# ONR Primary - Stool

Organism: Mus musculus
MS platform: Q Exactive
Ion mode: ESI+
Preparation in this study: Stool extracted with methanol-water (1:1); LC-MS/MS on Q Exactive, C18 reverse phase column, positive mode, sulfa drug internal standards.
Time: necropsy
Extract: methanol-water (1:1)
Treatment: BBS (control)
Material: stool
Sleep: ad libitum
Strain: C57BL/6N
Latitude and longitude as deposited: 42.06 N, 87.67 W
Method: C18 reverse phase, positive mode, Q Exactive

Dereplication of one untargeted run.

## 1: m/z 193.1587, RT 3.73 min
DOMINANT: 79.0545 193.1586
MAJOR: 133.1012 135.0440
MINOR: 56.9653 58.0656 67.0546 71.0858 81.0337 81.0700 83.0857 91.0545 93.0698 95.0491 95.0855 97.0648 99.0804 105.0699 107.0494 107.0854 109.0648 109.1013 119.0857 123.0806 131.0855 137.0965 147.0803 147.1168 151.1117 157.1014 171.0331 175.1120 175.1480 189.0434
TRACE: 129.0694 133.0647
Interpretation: Composition C13H21O+; not identified further. Estimated probability 0.99.
Peak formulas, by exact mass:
  67.0546 C5H7+ (loss of C8H14O)
  71.0858 C5H11+ (loss of C8H10O)
  79.0545 C6H7+ (loss of C7H14O)
  81.0337 C5H5O+ (loss of C8H16)
  81.0700 C6H9+ (loss of C7H12O)
  83.0857 C6H11+ (loss of C7H10O)
  91.0545 C7H7+ (loss of C6H14O)
  93.0698 C7H9+ (loss of C6H12O)
  95.0491 C6H7O+ (loss of C7H14)
  95.0855 C7H11+ (loss of C6H10O)
  97.0648 C6H9O+ (loss of C7H12)
  99.0804 C6H11O+ (loss of C7H10)
  105.0699 C8H9+ (loss of C5H12O)
  107.0494 C7H7O+ (loss of C6H14)
  107.0854 C8H11+ (loss of C5H10O)
  109.0648 C7H9O+ (loss of C6H12)
  109.1013 C8H13+ (loss of C5H8O)
  119.0857 C9H11+ (loss of C4H10O)
  123.0806 C8H11O+ (loss of C5H10)
  131.0855 C10H11+ (loss of C3H10O)
  133.1012 C10H13+ (loss of C3H8O)
  137.0965 C9H13O+ (loss of C4H8)
  147.1168 C11H15+ (loss of C2H6O)
  151.1117 C10H15O+ (loss of C3H6)
  175.1480 C13H19+ (loss of H2O)
  193.1586 precursor

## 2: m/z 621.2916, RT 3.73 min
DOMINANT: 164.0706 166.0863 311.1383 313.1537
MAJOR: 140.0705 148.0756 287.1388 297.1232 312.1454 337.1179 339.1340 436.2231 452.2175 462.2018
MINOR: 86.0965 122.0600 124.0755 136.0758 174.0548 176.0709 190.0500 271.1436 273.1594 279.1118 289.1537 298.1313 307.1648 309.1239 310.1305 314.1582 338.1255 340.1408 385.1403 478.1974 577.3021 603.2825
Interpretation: Ion C33H41N4O8+, likely [M+H]+ of C33H40N4O8; structure open. Likely class: Tetrapyrroles and derivatives. Estimated probability 0.98.
Peak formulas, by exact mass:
  86.0965 C5H12N+
  122.0600 C7H8NO+
  124.0755 C7H10NO+
  136.0758 C8H10NO+
  140.0705 C7H10NO2+
  148.0756 C9H10NO+
  164.0706 C9H10NO2+
  166.0863 C9H12NO2+
  174.0548 C10H8NO2+
  176.0709 C10H10NO2+
  190.0500 C10H8NO3+
  271.1436 C16H19N2O2+
  273.1594 C16H21N2O2+
  279.1118 C17H15N2O2+
  287.1388 C16H19N2O3+
  289.1537 C16H21N2O3+
  297.1232 C17H17N2O3+
  307.1648 C16H23N2O4+
  309.1239 C18H17N2O3+
  311.1383 C18H19N2O3+
  312.1454 C15H22NO6+
  313.1537 C18H21N2O3+
  337.1179 C19H17N2O4+
  338.1255 C19H18N2O4+•
  339.1340 C19H19N2O4+
  385.1403 C20H21N2O6+
  436.2231 C25H30N3O4+ (loss of C8H11NO4)
  452.2175 C25H30N3O5+ (loss of C8H11NO3)
  462.2018 C26H28N3O5+ (loss of C7H13NO3)
  478.1974 C26H28N3O6+ (loss of C7H13NO2)
  577.3021 C32H41N4O6+ (loss of CO2)
  603.2825 C33H39N4O7+ (loss of H2O)

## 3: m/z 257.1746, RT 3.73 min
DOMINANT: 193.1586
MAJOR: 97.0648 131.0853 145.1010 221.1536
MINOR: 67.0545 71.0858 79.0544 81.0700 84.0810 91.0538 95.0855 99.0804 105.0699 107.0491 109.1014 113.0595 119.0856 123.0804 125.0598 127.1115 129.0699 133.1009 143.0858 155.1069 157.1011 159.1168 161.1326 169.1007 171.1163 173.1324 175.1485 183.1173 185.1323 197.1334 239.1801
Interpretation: Composition C14H25O4+; not identified further. Estimated probability 0.92.
Peak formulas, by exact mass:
  67.0545 C5H7+ (loss of C9H18O4)
  71.0858 C5H11+ (loss of C9H14O4)
  79.0544 C6H7+ (loss of C8H18O4)
  81.0700 C6H9+ (loss of C8H16O4)
  91.0538 C7H7+ (loss of C7H18O4)
  95.0855 C7H11+ (loss of C7H14O4)
  97.0648 C6H9O+ (loss of C8H16O3)
  99.0804 C6H11O+ (loss of C8H14O3)
  105.0699 C8H9+ (loss of C6H16O4)
  107.0491 C7H7O+ (loss of C7H18O3)
  109.1014 C8H13+ (loss of C6H12O4)
  113.0595 C6H9O2+ (loss of C8H16O2)
  119.0856 C9H11+ (loss of C5H14O4)
  123.0804 C8H11O+ (loss of C6H14O3)
  125.0598 C7H9O2+ (loss of C7H16O2)
  127.1115 C8H15O+ (loss of C6H10O3)
  129.0699 C10H9+ (loss of C4H16O4)
  131.0853 C10H11+ (loss of C4H14O4)
  133.1009 C10H13+ (loss of C4H12O4)
  143.0858 C11H11+ (loss of C3H14O4)
  145.1010 C11H13+ (loss of C3H12O4)
  155.1069 C9H15O2+ (loss of C5H10O2)
  157.1011 C12H13+ (loss of C2H12O4)
  159.1168 C12H15+ (loss of C2H10O4)
  161.1326 C12H17+ (loss of C2H8O4)
  169.1007 C13H13+ (loss of CH12O4)
  171.1163 C13H15+ (loss of CH10O4)
  173.1324 C13H17+ (loss of CH8O4)
  175.1485 C13H19+ (loss of CH6O4)
  185.1323 C14H17+ (loss of H8O4)
  193.1586 C13H21O+ (loss of CH2O2 + H2O)
  221.1536 C14H21O2+ (loss of 2 H2O)

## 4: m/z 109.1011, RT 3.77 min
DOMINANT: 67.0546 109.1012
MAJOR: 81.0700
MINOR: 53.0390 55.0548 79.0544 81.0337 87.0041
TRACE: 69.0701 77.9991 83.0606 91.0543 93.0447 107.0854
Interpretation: Composition C8H13+; not identified further. Estimated probability 1.00.
Peak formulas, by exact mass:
  53.0390 C4H5+ (loss of C4H8)
  55.0548 C4H7+ (loss of C4H6)
  67.0546 C5H7+ (loss of C3H6)
  79.0544 C6H7+ (loss of C2H6)
  81.0700 C6H9+ (loss of C2H4)
  109.1012 precursor

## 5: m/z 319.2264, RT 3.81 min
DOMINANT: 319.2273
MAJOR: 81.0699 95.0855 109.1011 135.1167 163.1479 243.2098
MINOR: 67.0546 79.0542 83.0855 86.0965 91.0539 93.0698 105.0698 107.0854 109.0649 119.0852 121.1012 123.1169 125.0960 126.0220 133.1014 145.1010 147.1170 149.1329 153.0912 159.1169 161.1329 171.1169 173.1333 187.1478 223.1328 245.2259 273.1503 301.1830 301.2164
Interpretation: The ion is best explained as C20H31O3+.
Peak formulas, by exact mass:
  67.0546 C5H7+
  79.0542 C6H7+
  81.0699 C6H9+
  83.0855 C6H11+
  91.0539 C7H7+
  93.0698 C7H9+
  95.0855 C7H11+
  105.0698 C8H9+
  107.0854 C8H11+
  109.0649 C7H9O+
  109.1011 C8H13+
  119.0852 C9H11+
  121.1012 C9H13+ (loss of C11H18O3)
  123.1169 C9H15+ (loss of C11H16O3)
  125.0960 C8H13O+ (loss of C12H18O2)
  133.1014 C10H13+ (loss of C10H18O3)
  135.1167 C10H15+ (loss of C10H16O3)
  145.1010 C11H13+ (loss of C9H18O3)
  147.1170 C11H15+ (loss of C9H16O3)
  149.1329 C11H17+ (loss of C9H14O3)
  153.0912 C9H13O2+ (loss of C11H18O)
  159.1169 C12H15+ (loss of C8H16O3)
  161.1329 C12H17+ (loss of C8H14O3)
  163.1479 C12H19+ (loss of C8H12O3)
  171.1169 C13H15+ (loss of C7H16O3)
  173.1333 C13H17+ (loss of C7H14O3)
  187.1478 C14H19+ (loss of C6H12O3)
  223.1328 C13H19O3+ (loss of C7H12)
  243.2098 C18H27+ (loss of C2H4O3)
  245.2259 C18H29+ (loss of C2H2O3)
  301.2164 C20H29O2+ (loss of H2O)
  319.2273 precursor

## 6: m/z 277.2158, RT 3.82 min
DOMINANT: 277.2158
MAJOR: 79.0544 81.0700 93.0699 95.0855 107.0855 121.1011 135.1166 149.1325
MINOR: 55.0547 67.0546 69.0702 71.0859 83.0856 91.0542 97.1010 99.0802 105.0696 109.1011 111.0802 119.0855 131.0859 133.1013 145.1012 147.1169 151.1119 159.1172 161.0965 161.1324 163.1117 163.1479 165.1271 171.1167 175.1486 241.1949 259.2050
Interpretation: Composition C18H29O2+; not identified further. Estimated probability 1.00.
Peak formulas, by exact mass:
  55.0547 C4H7+
  67.0546 C5H7+
  69.0702 C5H9+
  71.0859 C5H11+
  79.0544 C6H7+ (loss of C12H22O2)
  81.0700 C6H9+ (loss of C12H20O2)
  83.0856 C6H11+ (loss of C12H18O2)
  91.0542 C7H7+ (loss of C11H22O2)
  93.0699 C7H9+ (loss of C11H20O2)
  95.0855 C7H11+ (loss of C11H18O2)
  97.1010 C7H13+ (loss of C11H16O2)
  99.0802 C6H11O+ (loss of C12H18O)
  105.0696 C8H9+ (loss of C10H20O2)
  107.0855 C8H11+ (loss of C10H18O2)
  109.1011 C8H13+ (loss of C10H16O2)
  111.0802 C7H11O+ (loss of C11H18O)
  119.0855 C9H11+ (loss of C9H18O2)
  121.1011 C9H13+ (loss of C9H16O2)
  131.0859 C10H11+ (loss of C8H18O2)
  133.1013 C10H13+ (loss of C8H16O2)
  135.1166 C10H15+ (loss of C8H14O2)
  145.1012 C11H13+ (loss of C7H16O2)
  147.1169 C11H15+ (loss of C7H14O2)
  149.1325 C11H17+ (loss of C7H12O2)
  151.1119 C10H15O+ (loss of C8H14O)
  159.1172 C12H15+ (loss of C6H14O2)
  161.0965 C11H13O+ (loss of C7H16O)
  161.1324 C12H17+ (loss of C6H12O2)
  163.1117 C11H15O+ (loss of C7H14O)
  163.1479 C12H19+ (loss of C6H10O2)
  165.1271 C11H17O+ (loss of C7H12O)
  175.1486 C13H19+ (loss of C5H10O2)
  241.1949 C18H25+ (loss of 2 H2O)
  259.2050 C18H27O+ (loss of H2O)
  277.2158 precursor

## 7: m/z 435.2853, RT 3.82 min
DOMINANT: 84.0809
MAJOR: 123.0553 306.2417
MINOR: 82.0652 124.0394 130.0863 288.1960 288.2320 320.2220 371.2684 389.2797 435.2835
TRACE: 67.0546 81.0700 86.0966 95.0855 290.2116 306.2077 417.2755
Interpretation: Composition C24H39N2O5+; not identified further. Estimated probability 0.97.
Peak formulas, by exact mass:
  82.0652 C5H8N+
  84.0809 C5H10N+
  123.0553 C6H7N2O+
  124.0394 C6H6NO2+
  130.0863 C6H12NO2+
  288.1960 C18H26NO2+ (loss of C6H13NO3)
  288.2320 C19H30NO+ (loss of C5H9NO4)
  306.2417 C19H32NO2+ (loss of C5H7NO3)
  320.2220 C19H30NO3+ (loss of C5H9NO2)
  371.2684 C23H35N2O2+ (loss of CH2O2 + H2O)
  389.2797 C23H37N2O3+ (loss of CH2O2)
  435.2835 precursor

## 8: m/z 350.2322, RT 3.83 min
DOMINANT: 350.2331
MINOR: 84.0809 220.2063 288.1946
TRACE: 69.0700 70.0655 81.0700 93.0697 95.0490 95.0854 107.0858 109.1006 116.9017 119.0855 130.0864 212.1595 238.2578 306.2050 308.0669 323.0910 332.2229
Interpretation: Composition C20H32NO4+; not identified further. Estimated probability 0.99.
Peak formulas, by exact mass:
  69.0700 C5H9+
  70.0655 C4H8N+
  81.0700 C6H9+
  84.0809 C5H10N+
  93.0697 C7H9+
  95.0490 C6H7O+
  95.0854 C7H11+
  107.0858 C8H11+
  109.1006 C8H13+
  119.0855 C9H11+
  130.0864 C6H12NO2+
  220.2063 C15H26N+ (loss of C5H6O4)
  288.1946 C18H26NO2+ (loss of C2H6O2)
  306.2050 C18H28NO3+ (loss of C2H4O)
  332.2229 C20H30NO3+ (loss of H2O)
  350.2331 precursor
